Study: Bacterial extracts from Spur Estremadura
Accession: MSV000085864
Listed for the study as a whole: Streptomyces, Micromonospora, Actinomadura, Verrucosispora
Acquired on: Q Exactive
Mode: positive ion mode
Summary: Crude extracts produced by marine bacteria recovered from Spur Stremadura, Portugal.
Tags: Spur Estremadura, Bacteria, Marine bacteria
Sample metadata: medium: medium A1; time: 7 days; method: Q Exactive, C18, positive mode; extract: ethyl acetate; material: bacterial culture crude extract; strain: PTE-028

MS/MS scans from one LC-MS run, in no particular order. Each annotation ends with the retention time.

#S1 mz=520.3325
503.3058 13 C22H47O12+ loss of NH3
283.1738 2
278.0882 12
260.0787 2
236.0780 2
221.1378 2 C10H21O5+ (*CCOCCOCCOCCOCCO)
190.0724 2
177.1121 21 C8H17O4+ (*CCOCCOCCOCCO)
175.0962 2 C8H15O4+
166.0720 4
133.0860 67 C6H13O3+ (*CCOCCOCCO)
131.0702 4 C6H11O3+
89.0602 100 C4H9O2+ (*CCOCCO)
87.0445 9 C4H7O2+
Putatively undecaethylene glycol (C22H46O12, [M+NH4]+): OCCOCCOCCOCCOCCOCCOCCOCCOCCOCCOCCO. Retention 3.5 min.

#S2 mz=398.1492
398.1494 42 precursor
266.1069 100 C11H16N5OS+ loss of C5H8O4
248.0963 25
228.0543 2
210.0443 39
198.0444 39
192.0339 9 C7H6N5S+
180.0337 40 C6H6N5S+
165.0228 2
164.0565 2
151.0071 3
121.0510 5 C5H5N4+
Likely formula C16H23N5O5S ([M+H]+, ion C16H24N5O5S+). Retention 4.2 min.
Structure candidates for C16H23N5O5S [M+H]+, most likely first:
2-Methylthioribosyl-trans-zeatin, CSc1nc(NCC=C(C)CO)c2ncn(C3OC(CO)C(O)C3O)c2n1, p=0.08
CC(C)=CCNc1nc(S(C)=O)nc2c1ncn2C1OC(CO)C(O)C1O (in silico), p=0.04
other, p=0.88

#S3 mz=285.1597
285.1596 100 precursor
267.1487 3 C17H19N2O+ loss of H2O
243.1491 26 C15H19N2O+ loss of C2H2O
226.1225 5 C15H16NO+ loss of C2H5NO
225.1385 6 C15H17N2+ loss of C2H4O2
208.1120 17 C15H14N+ loss of C2H7NO2
182.0963 9 C13H12N+ loss of C4H9NO2
180.0804 2 C13H10N+ loss of C4H11NO2
166.0650 2 C12H8N+ loss of C5H13NO2
156.0443 12 C10H6NO+ loss of C7H15NO
132.0809 3 C9H10N+ loss of C8H11NO2
130.0652 7 C9H8N+ loss of C8H13NO2
126.0915 7 C7H12NO+ loss of C10H9NO
84.0813 7 C5H10N+
Likely formula C17H20N2O2 ([M+H]+, ion C17H21N2O2+). Retention 4.3 min.

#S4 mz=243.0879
243.0876 100 precursor
218.0920 1
216.0767 15 C11H10N3O2+ loss of HCN
215.1178 3
201.1232 2
200.0817 4 C11H10N3O+ loss of HNCO
198.0660 2 C11H8N3O+ loss of CH3NO
197.0119 1
190.0971 1
187.1230 4
172.0869 16 C10H10N3+ loss of C2HNO2
160.1120 1
145.0758 1 C9H9N2+ loss of C3H2N2O2
124.0394 1 C6H6NO2+ loss of C6H5N3
lumichrome, Cc1cc2nc3[nH]c(=O)[nH]c(=O)c3nc2cc1C; C12H10N4O2, [M+H]+. No standard was run. Retention 4.1 min.
Structure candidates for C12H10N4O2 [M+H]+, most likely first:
lumichrome, Cc1cc2nc3[nH]c(=O)[nH]c(=O)c3nc2cc1C, p=0.92
other, p=0.08

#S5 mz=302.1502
261.1231 100 C14H17N2O3+ loss of C2H3N
233.1282 4 C13H17N2O2+ loss of C3H3NO
170.0685 2
120.0809 66 C8H10N+ loss of C8H10N2O3
114.0552 9 C5H8NO2+ loss of C11H12N2O
86.0605 14 C4H8NO+
Best ion formula, uncertain: C16H20N3O3+. This ion alone may not settle the call. Retention 3.3 min.

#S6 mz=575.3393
415.2185 6 C18H31N4O7+ loss of C7H16N2O2
361.2444 15 C16H33N4O5+
243.1337 5 C11H19N2O4+
215.1026 100 C9H15N2O4+
201.1234 22 C9H17N2O3+
165.1022 3
161.1285 7 C7H17N2O2+
112.0396 6 C5H6NO2+
102.0917 3
100.0397 18 C4H6NO2+
97.0765 3
84.0813 7 C5H10N+
84.0450 6 C4H6NO+
80.0501 3
Likely formula C25H46N6O9 ([M+H]+, ion C25H47N6O9+). Retention 4.1 min.

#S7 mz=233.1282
233.1283 56 precursor
216.1019 100 C13H14NO2+ loss of NH3
215.1179 10 C13H15N2O+ loss of H2O
198.0913 93 C13H12NO+ loss of H2O + NH3
188.1069 3
183.0678 2
180.0805 8 C13H10N+ loss of 2 H2O + NH3
174.0549 6 C10H8NO2+ loss of C3H9N
172.1118 5 C12H14N+ loss of CH3NO2
170.0963 11 C12H12N+ loss of CH5NO2
120.0446 43 C7H6NO+ loss of C6H11NO
114.0916 2
96.0812 5 C6H10N+ loss of C7H7NO2
Likely formula C13H16N2O2 ([M+H]+, ion C13H17N2O2+). Retention 3.3 min.

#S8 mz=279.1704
279.1709 17 precursor
234.1493 4
163.1327 6
161.1284 100 C7H17N2O2+ loss of C8H6O
160.0790 17
128.1071 4
126.0915 3
118.0324 4
114.0916 4
102.0917 23 C5H12NO+ loss of C10H11NO2
91.0547 74 C7H7+ loss of C8H16N2O3
86.0969 4
84.0813 91 C5H10N+ loss of C10H13NO3
Composition C15H23N2O3+; not identified further. Likely class: Benzene and substituted derivatives. Retention 4.1 min.

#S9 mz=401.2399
401.2400 47 precursor
360.0509 8
332.0564 15
268.9856 20
224.9958 12
201.1234 100 C9H17N2O3+
183.1130 14 C9H15N2O2+
166.0862 7 C9H12NO2+
165.1021 17 C9H13N2O+
154.0862 15 C8H12NO2+
138.0913 10 C8H12NO+
102.0917 27 C5H12NO+
100.0397 27 C4H6NO2+
84.0813 52 C5H10N+
Tentative: Bisucaberin (C18H32N4O6, [M+H]+), O=C1CCC(=O)N(O)CCCCCNC(=O)CCC(=O)N(O)CCCCCN1, or a close isomer. Retention 3.3 min.

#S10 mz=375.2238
243.1338 14 C11H19N2O4+ loss of C5H12N2O2
215.1025 100 C9H15N2O4+ loss of C7H16N2O2
201.1234 4
161.1284 100 C7H17N2O2+
138.0549 3
112.0396 10 C5H6NO2+
102.0917 4
100.0397 29 C4H6NO2+
98.0604 3
97.0764 5 C5H9N2+
84.0813 25 C5H10N+
84.0449 13 C4H6NO+
80.0501 6 C5H6N+
Likely formula C16H30N4O6 ([M+H]+, ion C16H31N4O6+). Retention 3.8 min.

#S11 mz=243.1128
243.1126 20 precursor
215.1177 81 C13H15N2O+ loss of CO
201.1232 4
197.1072 4 C13H13N2+ loss of CH2O2
187.1229 100 C12H15N2+ loss of C2O2
170.0963 16 C12H12N+ loss of C2H3NO2
160.1120 35 C11H14N+ loss of C3HNO2
152.0579 8
114.0551 2
91.0546 6 C7H7+ loss of C7H8N2O2
Composition C14H15N2O2+; not identified further. Retention 3.7 min.

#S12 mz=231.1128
231.1127 25 precursor
216.0895 3
213.1021 9 C13H13N2O+ loss of H2O
185.1073 8 C12H13N2+ loss of CH2O2
175.0865 75 C10H11N2O+ loss of C3H4O
158.0600 31 C10H8NO+ loss of C3H7NO
157.0760 35 C10H9N2+ loss of C3H6O2
144.0807 5 C10H10N+ loss of C3H5NO2
130.0651 29 C9H8N+ loss of C4H7NO2
118.0653 37 C8H8N+ loss of C5H7NO2
114.0552 100 C5H8NO2+ loss of C8H7N
105.0702 6 C8H9+ loss of C5H6N2O2
86.0606 46 C4H8NO+ loss of C9H7NO
Composition C13H15N2O2+; not identified further. Retention 4.3 min.

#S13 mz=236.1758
236.1755 100 precursor
194.1651 13 C11H20N3+ loss of C2H2O
177.1385 71 C11H17N2+ loss of C2H5NO
135.0915 1
122.0838 2
Composition C13H22N3O+; not identified further. Retention 3.6 min.

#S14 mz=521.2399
261.1232 100 C14H17N2O3+
233.1282 4 C13H17N2O2+
170.0684 3
120.0809 24 C8H10N+
86.0606 17 C4H8NO+
Composition C28H33N4O6+; not identified further. Retention 3.3 min.

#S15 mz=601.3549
601.3555 59 precursor
401.2393 56 C18H33N4O6+
283.1285 9 C13H19N2O5+
201.1234 100 C9H17N2O3+
183.1128 20 C9H15N2O2+
168.1018 8 C9H14NO2+
166.0865 10 C9H12NO2+
165.1023 17 C9H13N2O+
154.0865 14 C8H12NO2+
138.0914 7 C8H12NO+
112.0396 6 C5H6NO2+
102.0917 20 C5H12NO+
100.0397 27 C4H6NO2+
84.0814 51 C5H10N+
C27H48N6O9, seen as [M+H]+. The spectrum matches deferrioxamine E, O=C1CCC(=O)N(O)CCCCCNC(=O)CCC(=O)N(O)CCCCCNC(=O)CCC(=O)N(O)CCCCCN1 (MSI level 2). Retention 3.7 min.

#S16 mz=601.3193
415.2189 5 C18H31N4O7+ loss of C8H14N2O3
401.1974 7
387.2235 14
283.1277 5
215.1026 100 C9H15N2O4+
201.1233 34 C9H17N2O3+
201.0869 49 C8H13N2O4+
187.1079 15 C8H15N2O3+
165.1024 4 C9H13N2O+
154.0863 7 C8H12NO2+
112.0396 13 C5H6NO2+
100.0397 26 C4H6NO2+
84.0814 4 C5H10N+
84.0450 17 C4H6NO+
Likely formula C26H44N6O10 ([M+H]+, ion C26H45N6O10+). Retention 4.2 min.

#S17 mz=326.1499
326.1495 21 precursor
267.1124 4
266.1287 56 C16H16N3O+ loss of C2H4O2
249.1022 100 C16H13N2O+ loss of C2H7NO2
223.0865 8 C14H11N2O+ loss of C4H9NO2
221.1072 5 C15H13N2+ loss of C3H7NO3
159.0679 2
Composition C18H20N3O3+; not identified further. Retention 3.4 min.
Structure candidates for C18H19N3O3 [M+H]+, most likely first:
Bufopyramide, CC(=O)N(CCc1c[nH]c2ccc(O)cc12)C(=O)c1cc[nH]c1C, p=0.30
other, p=0.70

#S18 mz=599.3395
399.2239 82 C18H31N4O6+
385.2447 80
333.2138 7 C14H29N4O5+
283.1295 7
267.1339 100
215.1027 77 C9H15N2O4+
201.1236 22 C9H17N2O3+
185.1286 37 C9H17N2O2+
168.1020 88 C9H14NO2+
112.0397 9 C5H6NO2+
102.0920 7 C5H12NO+
100.0398 47 C4H6NO2+
84.0815 7 C5H10N+
84.0451 10 C4H6NO+
Likely formula C27H46N6O9 ([M+H]+, ion C27H47N6O9+). Retention 4.3 min.

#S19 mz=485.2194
243.1128 100 C14H15N2O2+
215.1179 13 C13H15N2O+
187.1230 11 C12H15N2+
152.0580 24 C7H8N2O2+•
151.0502 6 C7H7N2O2+
Composition C28H29N4O4+; not identified further. Retention 3.7 min.

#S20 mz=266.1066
266.1068 92 precursor
251.0832 15 C10H13N5OS+•
248.0954 75 C11H14N5S+ loss of H2O
234.0809 4 C10H12N5S+ loss of CH4O
221.0709 34
210.0443 9 C7H8N5OS+ loss of C4H8
207.1495 10
198.0443 39 C6H8N5OS+ loss of C5H8
192.0334 8 C7H6N5S+ loss of C4H10O
189.1138 6 C10H13N4+ loss of CH3NOS
183.0210 11 C5H5N5OS+•
180.0338 100 C6H6N5S+ loss of C5H10O
152.0567 32 C5H6N5O+ loss of C6H10S
121.0511 90 C5H5N4+ loss of C6H11NOS
Likely formula C11H15N5OS ([M+H]+, ion C11H16N5OS+). Retention 4.2 min.
Structure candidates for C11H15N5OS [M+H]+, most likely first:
CC(C)=CCNc1nc(S(C)=O)nc2nc[nH]c12 (in silico), p=0.21
other, p=0.79

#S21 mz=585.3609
585.3602 100 precursor
385.2443 54 C18H33N4O5+
285.1449 7
267.1338 43 C13H19N2O4+
201.1234 34 C9H17N2O3+
185.1284 19 C9H17N2O2+
183.1127 20 C9H15N2O2+
168.1019 61 C9H14NO2+
167.1180 7 C9H15N2O+
165.1021 8 C9H13N2O+
102.0917 16 C5H12NO+
100.0396 32 C4H6NO2+
86.0969 12 C5H12N+
84.0813 37 C5H10N+
Likely formula C27H48N6O8 ([M+H]+, ion C27H49N6O8+). Retention 3.6 min.
Structure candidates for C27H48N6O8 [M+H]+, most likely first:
dehydroxynocardamine, O=C1CCC(O)=NCCCCCN=C(O)CCC(O)=NCCCCCN(O)C(=O)CCC(O)=NCCCCCN1O, p=0.30
O=C1CCC(=O)NCCCCCN(O)C(=O)CCC(=O)NCCCCCNC(=O)CCC(=O)N(O)CCCCCN1 (in silico), p=0.09
other, p=0.61

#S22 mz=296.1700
251.1850 8
236.1178 6
205.0707 79
187.0601 57
169.0495 12
145.0496 23 C6H9O4+ loss of C6H17NO3
127.0391 100 C6H7O3+ loss of C6H19NO4
117.0911 8 C6H13O2+ loss of C6H13NO5
109.0288 53 C6H5O2+ loss of C6H21NO5
103.0394 5 C4H7O3+ loss of C8H19NO4
99.0446 10 C5H7O2+ loss of C7H19NO5
97.0289 20 C5H5O2+ loss of C7H21NO5
85.0290 87 C4H5O2+
81.0341 18 C5H5O+
Likely formula C12H22O7 ([M+NH4]+, ion C12H26NO7+). Retention 3.7 min.
Structure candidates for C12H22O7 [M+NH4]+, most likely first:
CCCCOC1OC(COC(C)=O)C(O)C(O)C1O (in silico), p=0.12
other, p=0.88

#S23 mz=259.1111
242.0843 31 C11H16NO3S+ loss of NH3
124.0428 100 C3H10NO2S+ loss of C8H9NO
91.0547 29 C7H7+ loss of C4H12N2O3S
Likely formula C11H18N2O3S ([M+H]+, ion C11H19N2O3S+). Retention 3.5 min.

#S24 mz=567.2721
284.1392 88 C16H18N3O2+
170.0600 12 C11H8NO+
159.0917 2
132.0809 8 C9H10N+
130.0652 100 C9H8N+
Composition C32H35N6O4+; not identified further. Likely class: Carboxylic acids and derivatives. Retention 4.0 min.

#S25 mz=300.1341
300.1341 100 precursor
282.1235 38 C16H16N3O2+ loss of H2O
254.1284 8 C15H16N3O+ loss of CH2O2
201.1021 19 C12H13N2O+ loss of C4H5NO2
175.0867 10 C10H11N2O+ loss of C6H7NO2
167.0815 4 C8H11N2O2+ loss of C8H7NO
164.0419 4
163.0388 3 C9H7O3+ loss of C7H11N3
157.0761 5 C10H9N2+ loss of C6H9NO3
155.0814 7 C7H11N2O2+ loss of C9H7NO
153.0658 46 C7H9N2O2+ loss of C9H9NO
139.0866 5 C7H11N2O+ loss of C9H7NO2
130.0652 63 C9H8N+ loss of C7H10N2O3
125.0711 2
Likely formula C16H17N3O3 ([M+H]+, ion C16H18N3O3+). Retention 3.8 min.
Structure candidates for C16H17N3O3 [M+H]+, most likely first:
O=C1C2CC3(O)c4ccccc4NC3N2C(=O)C2CCCN12, p=0.15
other, p=0.85

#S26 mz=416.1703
269.0808 100 C16H13O4+ loss of C6H13NO3
242.9868 4
241.0858 8 C15H13O3+ loss of C7H13NO4
223.0756 2
165.0183 6 C8H5O4+
130.0864 36 C6H12NO2+
113.0600 58 C6H9O2+
112.0760 10 C6H10NO+
95.0497 15 C6H7O+
91.0548 10 C7H7+
86.0606 43 C4H8NO+
Composition C22H26NO7+; not identified further. Retention 3.7 min.

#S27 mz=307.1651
307.1664 5 precursor
177.0546 100 C10H9O3+ feruloyl acylium
157.0972 2 C7H13N2O2+ (*C(=O)NCCCCNC(C)=O)
145.0284 22 C9H5O2+ loss of C7H18N2O2
131.1180 16 C6H15N2O+ (*NCCCCNC(C)=O)
117.0337 2 C8H5O+ loss of C8H18N2O3
114.0916 4 C6H12NO+ (*CCCCNC(C)=O)
[M+H]+, C16H22N2O4, COc1cc(C=CC(=O)NCCCCNC(C)=O)ccc1O, N-(4-acetamidobutyl)-3-(4-hydroxy-3-methoxyphenyl)prop-2-enamide [level 2]. Retention 3.7 min.

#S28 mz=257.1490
257.1471 6 precursor
239.1546 8
239.0802 6
215.1390 100 C10H19N2O3+ loss of C2H2O
215.0729 5
212.0739 4
193.0352 8
191.0193 8
170.0628 4
165.1022 11 C9H13N2O+ loss of C3H8O3
154.0862 10 C8H12NO2+ loss of C4H9NO2
113.0600 6 C6H9O2+ loss of C6H12N2O2
100.0397 19 C4H6NO2+ loss of C8H15NO2
84.0814 9 C5H10N+ loss of C7H11NO4
Likely formula C12H20N2O4 ([M+H]+, ion C12H21N2O4+). Likely class: Carboxylic acids and derivatives. Retention 3.8 min.
Structure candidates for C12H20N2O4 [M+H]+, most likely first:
CC(=O)N(O)CCCCCCN1C(=O)CCC1=O (in silico), p=0.13
other, p=0.87

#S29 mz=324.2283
279.1700 75 C15H23N2O3+ loss of C2H7N
161.1283 100 C7H17N2O2+ loss of C10H13NO
160.0789 3
128.1071 3
126.0914 4
114.0915 3
102.0917 20 C5H12NO+
91.0547 55 C7H7+
84.0813 61 C5H10N+
Best formula C17H29N3O3 as [M+H]+; not identified further. Retention 4.2 min.

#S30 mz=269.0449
269.0446 45 precursor
251.1400 9
228.1422 11
228.1021 17
228.0633 17
227.0343 26 C6H15N2OS3+ loss of C2H2O
210.0079 14 C6H12NOS3+ loss of C2H5NO
191.1178 10
150.0042 100 C4H8NOS2+ loss of C4H9NOS
120.0479 26 C4H10NOS+ loss of C4H7NOS2
118.0324 83 C4H8NOS+ loss of C4H9NOS2
116.0167 24 C4H6NOS+ loss of C4H11NOS2
107.9939 28 C2H6NS2+ loss of C6H11NO2S
86.0606 14 C4H8NO+ loss of C4H9NOS3
Likely formula C8H16N2O2S3 ([M+H]+, ion C8H17N2O2S3+). Retention 3.5 min.
Structure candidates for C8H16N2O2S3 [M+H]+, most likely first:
N-[2-(2-acetamidoethyltrisulfanyl)ethyl]acetamide, CC(=O)NCCSSSCCNC(C)=O, p=0.48
other, p=0.52
